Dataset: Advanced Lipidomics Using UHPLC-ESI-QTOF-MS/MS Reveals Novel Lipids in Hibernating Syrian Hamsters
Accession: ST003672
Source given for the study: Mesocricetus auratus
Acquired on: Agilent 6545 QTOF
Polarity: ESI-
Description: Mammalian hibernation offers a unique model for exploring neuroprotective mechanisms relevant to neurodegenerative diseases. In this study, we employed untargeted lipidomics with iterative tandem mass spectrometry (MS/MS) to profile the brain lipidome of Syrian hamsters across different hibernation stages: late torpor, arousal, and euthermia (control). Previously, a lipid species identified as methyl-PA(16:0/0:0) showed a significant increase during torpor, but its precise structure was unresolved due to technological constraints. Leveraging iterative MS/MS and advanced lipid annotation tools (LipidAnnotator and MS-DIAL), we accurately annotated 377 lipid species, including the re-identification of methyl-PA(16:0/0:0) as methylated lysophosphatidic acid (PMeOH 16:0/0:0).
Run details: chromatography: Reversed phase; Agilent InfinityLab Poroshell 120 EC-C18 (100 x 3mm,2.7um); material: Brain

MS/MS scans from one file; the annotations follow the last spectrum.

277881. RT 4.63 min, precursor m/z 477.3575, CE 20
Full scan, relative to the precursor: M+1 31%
59.014[1.00] [C2H3O2-]; 60.018[0.02]
147.005[0.04]; 343.299[0.08] [C24H39O- loss of C5H10O4]
348.293[0.02]; 399.333[0.03]
462.307[0.02]
319442. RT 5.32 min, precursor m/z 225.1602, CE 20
61.986[0.28]; 82.066[0.52] [C5H8N- loss of C7H13NO2]
83.050[0.81] [C5H7O- loss of C7H14N2O]; 112.020[0.08]
124.060[0.04]; 125.068[0.12]
129.029[0.15]; 129.103[0.48] [C6H13N2O- loss of C6H8O]
152.986[0.25]; 180.139[0.11] [C11H18NO- loss of CH3NO]
181.123[0.38] [C11H17O2- loss of CH4N2]; 203.996[0.07]
207.140[0.37]; 214.120[0.22]
225.159[1.00] [C12H21N2O2- precursor]
339303. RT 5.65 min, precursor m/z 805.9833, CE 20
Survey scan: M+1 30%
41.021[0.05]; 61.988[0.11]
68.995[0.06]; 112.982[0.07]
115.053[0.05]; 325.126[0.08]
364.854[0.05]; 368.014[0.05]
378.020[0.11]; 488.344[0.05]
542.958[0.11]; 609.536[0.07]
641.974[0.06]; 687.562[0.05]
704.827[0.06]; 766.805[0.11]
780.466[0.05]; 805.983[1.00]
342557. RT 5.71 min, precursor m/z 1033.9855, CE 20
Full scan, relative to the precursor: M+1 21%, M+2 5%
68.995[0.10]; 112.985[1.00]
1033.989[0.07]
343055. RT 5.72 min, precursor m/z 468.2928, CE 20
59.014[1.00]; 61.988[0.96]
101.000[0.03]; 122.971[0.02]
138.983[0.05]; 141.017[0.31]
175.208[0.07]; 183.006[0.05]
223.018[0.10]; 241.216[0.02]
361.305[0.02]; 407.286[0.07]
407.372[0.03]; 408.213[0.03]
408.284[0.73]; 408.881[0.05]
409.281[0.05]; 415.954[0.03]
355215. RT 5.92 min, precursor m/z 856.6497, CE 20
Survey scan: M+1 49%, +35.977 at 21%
59.014[0.40] [C2H3O2-]; 89.025[0.19] [C3H5O3-]
90.027[0.16]; 101.024[0.12] [C4H5O3-]
105.016[0.14]; 113.026[0.16]
118.966[0.10]; 119.033[0.22]
327.327[0.11] [C21H43O2-]; 337.237[0.12] [C20H33O4-]
575.084[0.10]; 635.002[0.15]
658.581[0.11]; 676.590[0.11]
720.453[0.12]; 838.639[1.00] [C48H88NO10- loss of H2O]
839.649[0.16] [C48H89NO10-•]; 856.645[0.32] [C48H90NO11- precursor]
384927. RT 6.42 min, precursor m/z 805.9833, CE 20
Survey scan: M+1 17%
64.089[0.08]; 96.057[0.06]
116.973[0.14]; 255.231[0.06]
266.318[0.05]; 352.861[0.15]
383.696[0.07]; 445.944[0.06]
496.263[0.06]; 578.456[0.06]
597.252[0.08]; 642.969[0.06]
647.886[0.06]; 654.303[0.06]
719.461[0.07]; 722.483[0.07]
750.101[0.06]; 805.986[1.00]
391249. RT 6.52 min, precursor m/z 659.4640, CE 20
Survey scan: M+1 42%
61.987[0.09]; 100.934[0.06]
110.985[0.05] [CH4O4P-]; 115.940[0.02]
205.030[0.02]; 227.199[0.10]
253.216[0.75] [C16H29O2-]; 254.221[0.06]
255.232[0.56] [C16H31O2-]; 256.233[0.02]
281.247[0.05] [C18H33O2-]; 406.740[0.02]
421.235[0.03] [C20H38O7P-]; 423.219[0.04]
423.252[0.11] [C20H40O7P-]; 492.862[0.02]
495.226[0.02]; 659.465[1.00] [C36H68O8P- precursor]
439215. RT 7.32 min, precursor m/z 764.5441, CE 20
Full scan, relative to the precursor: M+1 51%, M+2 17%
43.021[0.02]; 59.013[0.10] [C2H3O2-]
61.989[0.08]; 124.890[0.02]
215.199[0.02]; 227.201[0.25] [C14H27O2-]
255.232[0.12] [C16H31O2-]; 364.940[0.02]
556.954[0.03]; 599.156[0.03]
600.254[0.02]; 690.506[1.00] [C37H73NO8P- loss of C3H6O2]
691.510[0.10]; 704.219[0.04]
705.464[0.03]; 764.544[0.11] [C40H79NO10P- precursor]
439307. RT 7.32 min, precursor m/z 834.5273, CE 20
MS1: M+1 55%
152.997[0.02]; 272.226[0.01]
283.263[0.09] [C18H35O2-]; 400.430[0.01]
419.256[0.10] [C21H40O6P-]; 437.267[0.03]
463.234[0.01]; 467.485[0.01]
506.518[0.01]; 561.565[0.01]
606.767[0.01]; 747.496[0.35] [C43H72O8P- loss of C3H5NO2]
748.171[0.01]; 748.500[0.03]
760.549[0.01]; 824.765[0.01]
829.411[0.01]; 834.529[1.00] [C46H77NO10P- precursor]
440320. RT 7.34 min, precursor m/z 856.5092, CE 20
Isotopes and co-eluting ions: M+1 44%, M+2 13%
78.959[0.02] [O3P-]; 120.086[0.01]
171.006[0.01]; 241.006[0.01]
262.010[0.02]; 283.263[0.02] [C18H35O2-]
284.265[0.01]; 327.227[0.01]
419.256[0.01]; 464.230[0.01]
546.279[0.02] [C24H46NNaO9P-]; 550.258[0.01] [C28H41NO8P-]
614.685[0.01]; 676.997[0.01]
752.901[0.01]; 769.478[0.03]
772.615[0.01]; 856.510[1.00] [C46H76NNaO10P- precursor]
442408. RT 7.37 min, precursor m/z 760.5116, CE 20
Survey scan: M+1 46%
255.232[0.11] [C16H31O2-]; 281.244[0.02]
297.240[0.02]; 391.222[0.13]
409.233[0.03]; 417.241[0.06]
444.190[0.02]; 643.471[0.02]
673.481[0.44] [C37H70O8P- loss of C3H5NO2]; 674.485[0.09]
678.962[0.02]; 687.533[0.02]
698.834[0.02]; 700.475[0.02]
700.567[0.02]; 700.838[0.03]
701.528[0.02]; 760.512[1.00] [C40H75NO10P- precursor]
443347. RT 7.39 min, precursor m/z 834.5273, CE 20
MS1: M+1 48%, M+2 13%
131.033[0.01]; 140.864[0.01]
152.995[0.03] [C3H6O5P-]; 283.267[0.03]
327.230[0.02] [C15H36O5P-]; 417.238[0.01]
419.256[0.10] [C21H40O6P-]; 437.262[0.03]
463.220[0.02]; 524.105[0.02]
747.497[0.44] [C43H72O8P- loss of C3H5NO2]; 748.498[0.11]
762.046[0.01]; 834.528[1.00] [C46H77NO10P- precursor]
444243. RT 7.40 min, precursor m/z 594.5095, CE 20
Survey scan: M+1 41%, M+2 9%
59.014[0.23] [C2H3O2-]; 235.202[0.03]
280.263[0.03]; 534.488[1.00] [C34H64NO3- loss of C2H4O2]
535.489[0.08]
447312. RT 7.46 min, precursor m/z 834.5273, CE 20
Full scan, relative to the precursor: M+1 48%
45.018[0.01]; 143.849[0.02]
152.995[0.05] [C3H6O5P-]; 283.263[0.05] [C18H35O2-]
283.339[0.02]; 327.232[0.01] [C22H31O2-]
386.336[0.01]; 401.808[0.01]
419.255[0.11] [C21H40O6P-]; 420.258[0.02]
437.266[0.05] [C21H42O7P-]; 463.227[0.02]
514.156[0.02]; 699.151[0.01]
736.667[0.01]; 747.495[0.35] [C43H72O8P- loss of C3H5NO2]
748.498[0.04]; 834.528[1.00] [C46H77NO10P- precursor]
448279. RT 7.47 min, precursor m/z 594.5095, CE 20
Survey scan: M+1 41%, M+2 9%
59.014[0.24] [C2H3O2-]; 280.265[0.04]
318.938[0.02]; 534.488[1.00] [C34H64NO3- loss of C2H4O2]
535.491[0.14]
450416. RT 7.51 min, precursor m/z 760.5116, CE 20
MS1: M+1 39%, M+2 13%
61.989[0.05]; 78.958[0.09]
102.944[0.05]; 147.989[0.02]
152.995[0.03] [C3H6O5P-]; 165.878[0.02]
197.859[0.02]; 255.231[0.11]
256.230[0.02]; 391.224[0.09] [C19H36O6P-]
409.234[0.05] [C19H38O7P-]; 435.249[0.03] [C21H40O7P-]
500.809[0.02]; 648.619[0.02]
673.479[0.49] [C37H70O8P- loss of C3H5NO2]; 674.485[0.09]
700.479[0.02]; 760.511[1.00] [C40H75NO10P- precursor]
450985. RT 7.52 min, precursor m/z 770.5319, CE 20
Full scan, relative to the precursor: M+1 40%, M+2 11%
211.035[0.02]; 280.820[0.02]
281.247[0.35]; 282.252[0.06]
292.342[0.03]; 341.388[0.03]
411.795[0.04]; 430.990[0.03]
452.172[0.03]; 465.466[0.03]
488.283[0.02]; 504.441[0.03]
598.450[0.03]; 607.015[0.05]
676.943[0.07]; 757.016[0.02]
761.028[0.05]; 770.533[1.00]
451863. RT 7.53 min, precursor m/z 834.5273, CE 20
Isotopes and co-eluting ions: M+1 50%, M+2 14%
152.994[0.03]; 158.974[0.01]
283.263[0.08] [C18H35O2-]; 327.232[0.02] [C22H31O2-]
355.727[0.02]; 414.182[0.01]
419.255[0.10] [C21H40O6P-]; 419.723[0.01]
437.270[0.05] [C28H37O4-]; 463.227[0.04]
546.994[0.01]; 551.114[0.01]
682.786[0.01]; 747.496[0.26] [C43H72O8P- loss of C3H5NO2]
748.498[0.05]; 760.855[0.01]
801.860[0.01]; 834.527[1.00] [C46H77NO10P- precursor]
454461. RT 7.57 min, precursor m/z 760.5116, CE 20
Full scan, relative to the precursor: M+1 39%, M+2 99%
152.996[0.03] [C3H6O5P-]; 233.109[0.03]
255.231[0.21]; 283.263[0.04] [C18H35O2-]
296.049[0.03]; 339.017[0.02]
373.158[0.03]; 391.225[0.17] [C19H36O6P-]
409.232[0.04]; 417.236[0.02]
447.323[0.02]; 617.333[0.03]
626.877[0.04]; 658.953[0.08]
673.480[0.58] [C37H70O8P- loss of C3H5NO2]; 674.486[0.04]
700.470[0.02]; 760.514[1.00] [C40H75NO10P- precursor]

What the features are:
277881 (477.3575): Composition C29H49O5-; not identified further.
Ranked candidates: 26% cholestan-6-oxo-3,5-diol (LMST01010126), CC(C)CCCC(C)C1CCC2C3CC(=O)C4(O)CC(O)CCC4(C)C3CCC12C as [M+CH3COO]- | 4% CC(=O)OCC(C)CCCC(C)C1CCC2C3CC(O)C4(O)CC(O)CCC4(C)C3CCC12C as [M-H]- | 70% none of these
319442 (225.1602): Composition C12H21N2O2-; not identified further. Estimated probability 0.91.
339303 (805.9833): Not annotated.
342557 (1033.9855): No annotation.
343055 (468.2928): Unassigned.
355215 (856.6497): Composition C48H90NO11-; not identified further.
384927 (805.9833): No confident match or formula.
391249 (659.4640): Composition C36H68O8P-; not identified further. Likely class: Glycerophospholipids. Estimated probability 1.00.
439215 (764.5441): Head-group and chain ions give phosphatidylcholine: PC 14:0_16:0, C38H76NO8P, [M+CH3COO]-. The spectrum gives chain length, not branching or attachment site.
439307 (834.5273): C46H77NO10P-; most likely C46H78NO10P as [M-H]-. No structure assigned. Estimated probability 0.97.
440320 (856.5092): [M+Na-2H]- of PS 40:6, C46H78NO10P. Another ion of the same compound would help confirm this.
442408 (760.5116): C40H75NO10P-; most likely C40H76NO10P as [M-H]-. No structure assigned. Estimated probability 0.95.
443347 (834.5273): C46H77NO10P-; most likely C46H78NO10P as [M-H]-. No structure assigned.
444243 (594.5095): Composition C36H68NO5-; not identified further.
447312 (834.5273): C46H77NO10P-; most likely C46H78NO10P as [M-H]-. No structure assigned. Estimated probability 0.97.
448279 (594.5095): Composition C36H68NO5-; not identified further.
450416 (760.5116): Composition C40H75NO10P-; not identified further. Estimated probability 1.00.
450985 (770.5319): No confident match or formula.
451863 (834.5273): Head-group and chain ions give phosphatidylserine: PS 18:0_22:6, C46H78NO10P, [M-H]-. Chain lengths come from the fragments; sn-positions and double-bond positions are open.
454461 (760.5116): C40H75NO10P-; most likely C40H76NO10P as [M-H]-. No structure assigned. Estimated probability 0.94.
